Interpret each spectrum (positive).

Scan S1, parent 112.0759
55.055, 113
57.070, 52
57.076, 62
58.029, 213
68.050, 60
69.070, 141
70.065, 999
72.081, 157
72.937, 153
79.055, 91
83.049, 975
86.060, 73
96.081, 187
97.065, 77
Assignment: The ion is C6H10NO+. Confidence 1.00. Retention time: 74 s.
Annotated peaks: 55.055 C4H7+ loss of C2H3NO; 57.070 C4H9+ loss of C2HNO; 58.029 C2H4NO+ loss of C4H6; 68.050 C4H6N+ loss of C2H4O; 69.070 C5H9+ loss of HNCO; 70.065 C4H8N+ loss of C2H2O; 83.049 C5H7O+ loss of CH3N; 86.060 C4H8NO+ loss of C2H2
Possible structures (probability): 3-methyl-N-methylidenebut-2-enamide, C=NC(=O)C=C(C)C as [M+H]+, p=0.11; N-(hydroxymethyl)-3-methylbut-2-enamide, CC(C)=CC(=O)NCO as [M+H-H2O]+, p=0.04; something else, p=0.85

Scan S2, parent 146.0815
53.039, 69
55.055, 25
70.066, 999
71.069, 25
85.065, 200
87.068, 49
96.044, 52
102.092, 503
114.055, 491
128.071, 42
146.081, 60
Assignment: Ion C6H12NO3+, likely [M+H]+ of C6H11NO3; structure open. Confidence 0.90. Retention time: 75 s.
Annotated peaks: 53.039 C4H5+ loss of C2H7NO3; 70.066 C4H8N+ loss of C2H4O3; 85.065 C5H9O+ loss of CH3NO2; 96.044 C5H6NO+ loss of CH6O2; 102.092 C5H12NO+ loss of CO2; 114.055 C5H8NO2+ loss of CH4O; 128.071 C6H10NO2+ loss of H2O; 146.081 C6H12NO3+ (precursor)

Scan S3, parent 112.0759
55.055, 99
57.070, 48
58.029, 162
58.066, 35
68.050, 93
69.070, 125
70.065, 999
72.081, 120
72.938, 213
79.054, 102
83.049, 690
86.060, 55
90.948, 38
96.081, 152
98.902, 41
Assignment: The ion is C6H10NO+. Confidence 1.00. Retention time: 75 s.
Annotated peaks: 55.055 C4H7+ loss of C2H3NO; 57.070 C4H9+ loss of C2HNO; 58.029 C2H4NO+ loss of C4H6; 68.050 C4H6N+ loss of C2H4O; 69.070 C5H9+ loss of HNCO; 70.065 C4H8N+ loss of C2H2O; 83.049 C5H7O+ loss of CH3N; 86.060 C4H8NO+ loss of C2H2
Possible structures (probability): 3-methyl-N-methylidenebut-2-enamide, C=NC(=O)C=C(C)C as [M+H]+, p=0.11; N-(hydroxymethyl)-3-methylbut-2-enamide, CC(C)=CC(=O)NCO as [M+H-H2O]+, p=0.04; something else, p=0.85

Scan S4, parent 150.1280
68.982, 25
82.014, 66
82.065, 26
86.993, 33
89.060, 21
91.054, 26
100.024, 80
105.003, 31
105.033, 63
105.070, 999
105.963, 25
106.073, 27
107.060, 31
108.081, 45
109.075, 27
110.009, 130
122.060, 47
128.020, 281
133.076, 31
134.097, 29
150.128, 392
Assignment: The ion is C10H16N+. Confidence 1.00. Retention time: 76 s.
Annotated peaks: 105.070 C8H9+ loss of C2H7N; 108.081 C7H10N+ loss of C3H6; 150.128 C10H16N+ (precursor)

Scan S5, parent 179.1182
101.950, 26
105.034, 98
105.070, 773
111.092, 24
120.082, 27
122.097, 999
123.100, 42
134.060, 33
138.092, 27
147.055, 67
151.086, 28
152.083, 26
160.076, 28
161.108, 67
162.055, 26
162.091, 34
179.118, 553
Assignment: The ion is C10H15N2O+. Likely class: Carboxylic acids and derivatives. Confidence 1.00. Retention time: 78 s.
Annotated peaks: 105.034 C7H5O+ loss of C3H10N2; 105.070 C8H9+ loss of C2H6N2O; 122.097 C8H12N+ loss of C2H3NO; 161.108 C10H13N2+ loss of H2O; 179.118 C10H15N2O+ (precursor)

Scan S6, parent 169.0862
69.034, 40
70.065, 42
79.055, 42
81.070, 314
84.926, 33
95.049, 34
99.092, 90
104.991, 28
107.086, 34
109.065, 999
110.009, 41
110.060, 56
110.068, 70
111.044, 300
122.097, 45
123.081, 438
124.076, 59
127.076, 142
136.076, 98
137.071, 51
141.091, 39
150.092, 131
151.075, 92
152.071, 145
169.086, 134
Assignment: Ion C9H13O3+, likely [M+H]+ of C9H12O3; structure open. Confidence 0.93. Retention time: 79 s.
Annotated peaks: 79.055 C6H7+ loss of C3H6O3; 81.070 C6H9+ loss of C3H4O3; 109.065 C7H9O+ loss of C2H4O2; 111.044 C6H7O2+ loss of C3H6O; 127.076 C7H11O2+ loss of C2H2O; 151.075 C9H11O2+ loss of H2O; 169.086 C9H13O3+ (precursor)
Possible structures for C9H12O3 [M+H]+ (probability): 3-methyl-2-(3-oxobutyl)-2H-furan-5-one, CC(=O)CCC1OC(=O)C=C1C, p=0.22; 3,5-dimethyl-5-(2-oxopropyl)furan-2-one, CC(=O)CC1(C)C=C(C)C(=O)O1, p=0.10; CC(=O)CCC1=C(C)COC1=O (in silico), p=0.05; something else, p=0.63

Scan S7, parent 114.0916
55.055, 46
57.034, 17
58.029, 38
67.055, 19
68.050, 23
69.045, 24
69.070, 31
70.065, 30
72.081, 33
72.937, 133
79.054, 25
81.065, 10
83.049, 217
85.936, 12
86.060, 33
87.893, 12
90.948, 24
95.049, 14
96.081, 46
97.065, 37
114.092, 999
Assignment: The ion is C6H12NO+. Possibly formed in the source. Confidence 1.00. Retention time: 80 s.
Annotated peaks: 55.055 C4H7+ loss of C2H5NO; 57.034 C3H5O+ loss of C3H7N; 58.029 C2H4NO+ loss of C4H8; 67.055 C5H7+ loss of CH5NO; 68.050 C4H6N+ loss of C2H6O; 69.070 C5H9+ loss of CH3NO; 70.065 C4H8N+ loss of C2H4O; 72.081 C4H10N+ loss of C2H2O; 79.054 C6H7+ loss of H2O + NH3; 83.049 C5H7O+ loss of CH5N; 86.060 C4H8NO+ loss of C2H4; 96.081 C6H10N+ loss of H2O; 97.065 C6H9O+ loss of NH3; 114.092 C6H12NO+ (precursor)

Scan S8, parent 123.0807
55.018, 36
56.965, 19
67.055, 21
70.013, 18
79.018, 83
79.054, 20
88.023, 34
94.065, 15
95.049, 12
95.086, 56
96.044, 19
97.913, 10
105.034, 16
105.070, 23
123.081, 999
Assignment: Ion C8H11O+, likely [M+H]+ of C8H10O; structure open. Confidence 0.92. Retention time: 81 s.
Annotated peaks: 55.018 C3H3O+ loss of C5H8; 67.055 C5H7+ loss of C3H4O; 79.018 C5H3O+ loss of C3H8; 79.054 C6H7+ loss of C2H4O; 95.049 C6H7O+ loss of C2H4; 95.086 C7H11+ loss of CO; 105.070 C8H9+ loss of H2O

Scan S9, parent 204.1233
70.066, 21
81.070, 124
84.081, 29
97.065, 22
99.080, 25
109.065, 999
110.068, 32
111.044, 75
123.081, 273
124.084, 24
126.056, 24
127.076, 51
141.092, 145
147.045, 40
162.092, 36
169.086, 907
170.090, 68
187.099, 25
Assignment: The ion is C9H18NO4+. Likely class: Lactones. Confidence 1.00. Retention time: 81 s.
Annotated peaks: 81.070 C6H9+; 109.065 C7H9O+ loss of C2H9NO3; 111.044 C6H7O2+ loss of C3H11NO2; 127.076 C7H11O2+ loss of C2H7NO2; 141.092 C8H13O2+ loss of CH5NO2; 169.086 C9H13O3+ loss of H2O + NH3

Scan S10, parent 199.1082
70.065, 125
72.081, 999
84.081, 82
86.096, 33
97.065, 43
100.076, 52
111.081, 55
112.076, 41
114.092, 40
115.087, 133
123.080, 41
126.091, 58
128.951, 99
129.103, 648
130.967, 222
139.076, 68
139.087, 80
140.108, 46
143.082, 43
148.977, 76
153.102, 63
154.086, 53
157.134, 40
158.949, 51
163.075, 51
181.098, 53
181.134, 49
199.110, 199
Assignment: The ion is C9H15N2O3+. Likely class: Carboxylic acids and derivatives. Confidence 1.00. Retention time: 81 s.
Annotated peaks: 70.065 C4H8N+; 72.081 C4H10N+; 84.081 C5H10N+; 97.065 C6H9O+; 100.076 C5H10NO+ loss of C4H5NO2; 111.081 C7H11O+ loss of C2H4N2O2; 112.076 C6H10NO+ loss of C3H5NO2; 114.092 C6H12NO+ loss of C3H3NO2; 115.087 C5H11N2O+ loss of C4H4O2; 126.091 C7H12NO+ loss of C2H3NO2; 129.103 C6H13N2O+ loss of C3H2O2; 139.076 C8H11O2+ loss of CH4N2O; 139.087 C7H11N2O+ loss of C2H4O2; 140.108 C8H14NO+ loss of CHNO2; 143.082 C6H11N2O2+ loss of C3H4O; 153.102 C8H13N2O+ loss of CH2O2; 154.086 C8H12NO2+ loss of CH3NO; 181.098 C9H13N2O2+ loss of H2O; 199.110 C9H15N2O3+ (precursor)

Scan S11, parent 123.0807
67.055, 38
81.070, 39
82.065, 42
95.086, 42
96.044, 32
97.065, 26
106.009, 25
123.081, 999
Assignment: The ion is C8H11O+. Confidence 0.94. Retention time: 82 s.
Annotated peaks: 67.055 C5H7+ loss of C3H4O; 81.070 C6H9+ loss of C2H2O; 95.086 C7H11+ loss of CO; 97.065 C6H9O+ loss of C2H2
Possible structures for C8H10O [M+H]+ (probability): 7-methylbicyclo[3.2.0]hept-3-en-6-one, CC1C(=O)C2C=CCC12, p=0.05; 4-methylidene-2-oxatricyclo[3.2.1.01,3]octane, C=C1C2CCC3(C2)OC13, p=0.05; 7-bicyclo[4.1.0]heptanylidenemethanone, O=C=C1C2CCCCC12, p=0.05; something else, p=0.85

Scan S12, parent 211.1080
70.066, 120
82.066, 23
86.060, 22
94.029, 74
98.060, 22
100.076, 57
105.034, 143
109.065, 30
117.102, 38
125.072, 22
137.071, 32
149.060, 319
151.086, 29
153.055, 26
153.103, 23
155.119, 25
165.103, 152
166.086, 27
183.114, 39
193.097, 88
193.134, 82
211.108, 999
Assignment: Ion C10H15N2O3+, likely [M+H]+ of C10H14N2O3; structure open. Confidence 0.75. Retention time: 83 s.
Annotated peaks: 70.066 C4H8N+; 82.066 C5H8N+; 86.060 C4H8NO+; 94.029 C5H4NO+; 98.060 C5H8NO+; 100.076 C5H10NO+; 105.034 C7H5O+; 109.065 C7H9O+; 137.071 C7H9N2O+ loss of C3H6O2; 149.060 C9H9O2+ loss of CH6N2O; 151.086 C8H11N2O+ loss of C2H4O2; 153.055 C8H9O3+ loss of C2H6N2; 153.103 C8H13N2O+ loss of C2H2O2; 155.119 C8H15N2O+ loss of C2O2; 165.103 C9H13N2O+ loss of CH2O2; 166.086 C9H12NO2+ loss of CH3NO; 183.114 C9H15N2O2+ loss of CO; 193.097 C10H13N2O2+ loss of H2O; 211.108 C10H15N2O3+ (precursor)
Possible structures for C10H14N2O3 [M+H]+ (probability): Cyclic-Pro-hyp, O=C1C2CC(O)CN2C(=O)C2CCCN12, p=0.04; 3-methyl-2-(1H-pyrrole-2-carbonylamino)butanoic acid, CC(C)C(NC(=O)c1ccc[nH]1)C(=O)O, p=0.04; Pelopurin A, O=C1C2CCCN2C(=O)C2(O)CCCN12, p=0.03; something else, p=0.89

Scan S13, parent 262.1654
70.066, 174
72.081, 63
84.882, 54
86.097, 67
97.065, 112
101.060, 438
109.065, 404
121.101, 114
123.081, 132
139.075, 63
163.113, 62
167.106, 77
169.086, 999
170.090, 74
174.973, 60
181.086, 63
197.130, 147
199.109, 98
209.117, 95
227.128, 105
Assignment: Ion C12H24NO5+, likely [M+NH4]+ of C12H20O5; structure open. Confidence 0.94. Retention time: 83 s.
Annotated peaks: 97.065 C6H9O+; 101.060 C5H9O2+; 109.065 C7H9O+; 121.101 C9H13+; 139.075 C8H11O2+; 163.113 C11H15O+ loss of CH9NO4; 167.106 C10H15O2+ loss of C2H9NO3; 169.086 C9H13O3+ loss of C3H11NO2; 181.086 C10H13O3+ loss of C2H11NO2; 209.117 C12H17O3+ loss of 2 H2O + NH3; 227.128 C12H19O4+ loss of H2O + NH3

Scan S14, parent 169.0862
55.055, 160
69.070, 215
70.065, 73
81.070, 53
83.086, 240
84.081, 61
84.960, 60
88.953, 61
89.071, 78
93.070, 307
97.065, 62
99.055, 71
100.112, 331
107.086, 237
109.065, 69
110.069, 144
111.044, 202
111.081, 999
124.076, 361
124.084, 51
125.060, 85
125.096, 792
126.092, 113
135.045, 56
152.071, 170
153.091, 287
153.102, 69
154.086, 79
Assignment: The ion is C9H13O3+. Possibly formed in the source. Confidence 0.99. Retention time: 83 s.
Annotated peaks: 55.055 C4H7+; 69.070 C5H9+; 81.070 C6H9+ loss of C3H4O3; 83.086 C6H11+ loss of C3H2O3; 93.070 C7H9+ loss of C2H4O3; 97.065 C6H9O+ loss of C3H4O2; 107.086 C8H11+ loss of CH2O3; 109.065 C7H9O+ loss of C2H4O2; 111.044 C6H7O2+ loss of C3H6O; 111.081 C7H11O+ loss of C2H2O2; 125.060 C7H9O2+ loss of C2H4O; 125.096 C8H13O+ loss of CO2; 135.045 C8H7O2+ loss of CH6O

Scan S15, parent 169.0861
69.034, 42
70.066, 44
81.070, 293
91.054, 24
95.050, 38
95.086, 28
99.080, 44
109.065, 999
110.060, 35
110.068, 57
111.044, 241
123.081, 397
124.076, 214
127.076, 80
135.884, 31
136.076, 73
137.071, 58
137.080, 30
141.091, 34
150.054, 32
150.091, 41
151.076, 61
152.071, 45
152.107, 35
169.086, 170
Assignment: The ion is C9H13O3+. Confidence 1.00. Retention time: 85 s.
Annotated peaks: 69.034 C4H5O+; 81.070 C6H9+ loss of C3H4O3; 99.080 C6H11O+ loss of C3H2O2; 109.065 C7H9O+ loss of C2H4O2; 111.044 C6H7O2+ loss of C3H6O; 127.076 C7H11O2+ loss of C2H2O; 151.076 C9H11O2+ loss of H2O; 169.086 C9H13O3+ (precursor)

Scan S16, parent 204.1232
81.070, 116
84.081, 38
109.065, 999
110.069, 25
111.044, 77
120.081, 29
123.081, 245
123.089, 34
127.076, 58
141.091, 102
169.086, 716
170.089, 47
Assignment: The ion is C9H18NO4+. Likely class: Lactones. Confidence 1.00. Retention time: 86 s.
Annotated peaks: 81.070 C6H9+; 109.065 C7H9O+ loss of C2H9NO3; 111.044 C6H7O2+ loss of C3H11NO2; 127.076 C7H11O2+ loss of C2H7NO2; 141.091 C8H13O2+ loss of CH5NO2; 169.086 C9H13O3+ loss of H2O + NH3

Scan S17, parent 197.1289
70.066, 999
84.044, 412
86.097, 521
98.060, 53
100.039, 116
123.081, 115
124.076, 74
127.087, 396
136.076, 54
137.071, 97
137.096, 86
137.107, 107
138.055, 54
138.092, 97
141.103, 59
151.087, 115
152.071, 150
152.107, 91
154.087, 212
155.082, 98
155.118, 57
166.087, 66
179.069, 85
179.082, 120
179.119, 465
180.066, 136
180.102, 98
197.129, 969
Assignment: The ion is C10H17N2O2+. Confidence 0.99. Retention time: 86 s.
Annotated peaks: 70.066 C4H8N+; 84.044 C4H6NO+; 86.097 C5H12N+; 98.060 C5H8NO+ loss of C5H9NO; 100.039 C4H6NO2+ loss of C6H11N; 124.076 C7H10NO+ loss of C3H7NO; 127.087 C6H11N2O+ loss of C4H6O; 136.076 C8H10NO+ loss of C2H7NO; 137.071 C7H9N2O+ loss of C3H8O; 137.096 C9H13O+ loss of CH4N2O; 137.107 C8H13N2+ loss of C2H4O2; 138.055 C7H8NO2+ loss of C3H9N; 138.092 C8H12NO+ loss of C2H5NO; 141.103 C7H13N2O+ loss of C3H4O; 151.087 C8H11N2O+ loss of C2H6O; 152.071 C8H10NO2+ loss of C2H7N; 152.107 C9H14NO+ loss of CH3NO; 154.087 C8H12NO2+ loss of C2H5N; 155.082 C7H11N2O2+ loss of C3H6; 155.118 C8H15N2O+ loss of C2H2O; 166.087 C9H12NO2+ loss of CH5N; 179.119 C10H15N2O+ loss of H2O; 180.102 C10H14NO2+ loss of NH3; 197.129 C10H17N2O2+ (precursor)

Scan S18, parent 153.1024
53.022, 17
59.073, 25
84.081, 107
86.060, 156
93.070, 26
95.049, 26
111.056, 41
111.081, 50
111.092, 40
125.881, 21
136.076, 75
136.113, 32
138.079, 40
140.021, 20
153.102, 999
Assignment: Ion C8H13N2O+, likely [M+H]+ of C8H12N2O; structure open. Confidence 0.76. Retention time: 87 s.
Annotated peaks: 84.081 C5H10N+ loss of C3H3NO; 86.060 C4H8NO+ loss of C4H5N; 93.070 C7H9+ loss of CH4N2O; 95.049 C6H7O+ loss of C2H6N2; 111.056 C5H7N2O+ loss of C3H6; 111.081 C7H11O+ loss of CH2N2; 111.092 C6H11N2+ loss of C2H2O; 136.076 C8H10NO+ loss of NH3; 138.079 C7H10N2O+•; 153.102 C8H13N2O+ (precursor)

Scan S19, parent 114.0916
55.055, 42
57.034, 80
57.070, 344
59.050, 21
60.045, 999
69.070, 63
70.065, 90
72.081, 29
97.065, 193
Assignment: The ion is C6H12NO+. Confidence 1.00. Retention time: 88 s.
Annotated peaks: 55.055 C4H7+ loss of C2H5NO; 57.034 C3H5O+ loss of C3H7N; 57.070 C4H9+ loss of C2H3NO; 60.045 C2H6NO+ loss of C4H6; 69.070 C5H9+ loss of CH3NO; 70.065 C4H8N+ loss of C2H4O; 97.065 C6H9O+ loss of NH3

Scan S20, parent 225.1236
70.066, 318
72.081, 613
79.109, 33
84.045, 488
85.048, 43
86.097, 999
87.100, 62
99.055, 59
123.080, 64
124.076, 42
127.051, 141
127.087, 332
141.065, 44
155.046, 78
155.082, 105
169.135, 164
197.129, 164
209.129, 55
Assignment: The ion is C11H17N2O3+. Confidence 0.99. Retention time: 89 s.
Annotated peaks: 70.066 C4H8N+; 72.081 C4H10N+; 84.045 C4H6NO+; 86.097 C5H12N+; 99.055 C4H7N2O+; 124.076 C7H10NO+; 127.051 C5H7N2O2+ loss of C6H10O; 127.087 C6H11N2O+ loss of C5H6O2; 141.065 C6H9N2O2+ loss of C5H8O; 155.046 C6H7N2O3+ loss of C5H10; 155.082 C7H11N2O2+ loss of C4H6O; 169.135 C9H17N2O+ loss of C2O2; 197.129 C10H17N2O2+ loss of CO

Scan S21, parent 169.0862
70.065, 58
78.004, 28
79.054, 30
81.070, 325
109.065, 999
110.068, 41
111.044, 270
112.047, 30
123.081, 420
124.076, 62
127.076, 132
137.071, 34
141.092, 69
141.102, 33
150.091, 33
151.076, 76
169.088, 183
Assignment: The ion is C9H13O3+. Confidence 1.00. Retention time: 90 s.
Annotated peaks: 81.070 C6H9+ loss of C3H4O3; 109.065 C7H9O+ loss of C2H4O2; 111.044 C6H7O2+ loss of C3H6O; 127.076 C7H11O2+ loss of C2H2O; 141.092 C8H13O2+ loss of CO; 151.076 C9H11O2+ loss of H2O; 169.088 C9H13O3+ (precursor)

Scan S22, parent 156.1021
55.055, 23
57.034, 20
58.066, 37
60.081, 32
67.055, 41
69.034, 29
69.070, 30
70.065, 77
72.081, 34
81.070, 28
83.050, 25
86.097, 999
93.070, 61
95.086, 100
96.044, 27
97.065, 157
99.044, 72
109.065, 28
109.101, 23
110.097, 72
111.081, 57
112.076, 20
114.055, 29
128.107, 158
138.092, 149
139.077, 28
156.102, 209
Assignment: The ion is C8H14NO2+. Confidence 1.00. Retention time: 90 s.
Annotated peaks: 67.055 C5H7+ loss of C3H7NO2; 70.065 C4H8N+ loss of C4H6O2; 86.097 C5H12N+ loss of C3H2O2; 93.070 C7H9+ loss of CH5NO2; 95.086 C7H11+ loss of CH3NO2; 97.065 C6H9O+ loss of C2H5NO; 99.044 C5H7O2+ loss of C3H7N; 110.097 C7H12N+ loss of CH2O2; 111.081 C7H11O+ loss of CH3NO; 128.107 C7H14NO+ loss of CO; 138.092 C8H12NO+ loss of H2O; 156.102 C8H14NO2+ (precursor)

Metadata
Source: Homo sapiens
Instrument: Q Exactive
Preparation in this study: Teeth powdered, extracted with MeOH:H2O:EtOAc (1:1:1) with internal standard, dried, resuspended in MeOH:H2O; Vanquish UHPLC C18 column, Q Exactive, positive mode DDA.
Treatment: peroxymonosulfate bleaching
Method: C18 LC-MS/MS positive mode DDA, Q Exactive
Material: tooth crown (enamel and dentin)
Dataset: phase 3 300 human teeth samples
Keywords: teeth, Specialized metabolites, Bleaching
